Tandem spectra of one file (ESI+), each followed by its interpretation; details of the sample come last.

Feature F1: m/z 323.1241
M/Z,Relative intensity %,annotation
259.1067,9,C11H17NO6+•
260.0920,5,C14H14NO4+ loss of CH5NO2
261.1239,7,C14H17N2O3+ loss of CH2O3
263.1037,5,C13H15N2O4+ loss of C2H4O2
277.1184,15,C14H17N2O4+ loss of CH2O2
287.1029,10,C15H15N2O4+ loss of 2 H2O
305.1135,42,C15H17N2O5+ loss of H2O
305.1497,11,
306.0961,7,
323.1246,100,precursor
Call: The ion is C15H19N2O6+. Estimated probability 0.99. RT 1.4 min.

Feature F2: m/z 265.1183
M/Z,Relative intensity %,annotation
107.0859,3,C8H11+ loss of C5H6N2O4
219.1138,4,C12H15N2O2+ loss of CH2O2
220.0981,4,C12H14NO3+ loss of CH3NO
221.1295,3,C12H17N2O2+ loss of CO2
229.0974,3,C13H13N2O2+ loss of 2 H2O
247.0714,3,
247.1089,19,C13H15N2O3+ loss of H2O
247.1480,4,
248.0914,4,
265.1204,100,precursor
Call: The ion is C13H17N2O4+. Estimated probability 1.00. RT 1.4 min.

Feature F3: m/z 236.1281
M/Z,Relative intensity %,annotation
162.0912,2,C10H12NO+ loss of C3H6O2
165.0660,2,
176.1065,2,
190.0865,3,C11H12NO2+ loss of C2H6O
190.1223,2,C12H16NO+ loss of CH2O2
192.1020,2,C11H14NO2+ loss of C2H4O
208.0971,2,C11H14NO3+ loss of C2H4
218.0799,4,
218.1173,8,C13H16NO2+ loss of H2O
236.1282,100,precursor
Call: The ion is C13H18NO3+. Estimated probability 1.00. RT 1.4 min.
Candidates for C13H17NO3 [M+H]+, with the chance of each: Virosine B, O=C1C=C2CC3C(O)CC2(O1)C1CCCCN31, p=16%; O=C1C=C2CC(O)C3CC2(O1)C1CCCCN31, p=4%; O=C1C=C2C(O)CC3CC2(O1)C1CCCCN31, p=3%; something else, p=77%

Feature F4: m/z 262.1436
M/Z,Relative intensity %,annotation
188.1075,1,C12H14NO+ loss of C3H6O2
202.1234,1,C13H16NO+ loss of C2H4O2
212.0921,2,
216.1024,3,C13H14NO2+ loss of C2H6O
216.1391,1,C14H18NO+ loss of CH2O2
218.1171,1,
227.0929,1,
244.0976,2,
244.1335,4,C15H18NO2+ loss of H2O
262.1443,100,precursor
Call: The ion is C15H20NO3+. Estimated probability 0.99. RT 1.4 min.
Candidates for C15H19NO3 [M+H]+, with the chance of each: O=C1C=C2C(CCN3C(=O)CC4CCCCC243)CO1, p=30%; CC1=C2C3OC(=O)C(C)C3CCC2(C)C=CC1=NO, p=16%; O=C1C=C2CCN3C(=O)CC4CCCCC43C2CO1, p=4%; CC1=C2CC34OC3(C)CC3NC34C(C)CC2OC1=O, p=3%; something else, p=47%

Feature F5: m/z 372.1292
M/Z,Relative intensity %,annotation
245.0813,40,C14H13O4+ loss of C2H9NO5
273.0782,38,
291.0876,57,C15H15O6+ loss of CH7NO3
309.0987,50,C15H17O7+ loss of CH5NO2
319.0820,73,C16H15O7+ loss of 2 H2O + NH3
319.1184,47,
337.0931,100,C16H17O8+ loss of H2O + NH3
337.1297,49,
354.1153,40,
355.1006,100,
Call: The ion is C16H22NO9+. Estimated probability 1.00. RT 1.4 min.

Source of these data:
Source given for the study: environmental samples
Acquired on: Q Exactive
Preparation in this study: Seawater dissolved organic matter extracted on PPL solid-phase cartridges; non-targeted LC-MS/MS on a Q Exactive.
Extract: PPL solid-phase extraction
Material: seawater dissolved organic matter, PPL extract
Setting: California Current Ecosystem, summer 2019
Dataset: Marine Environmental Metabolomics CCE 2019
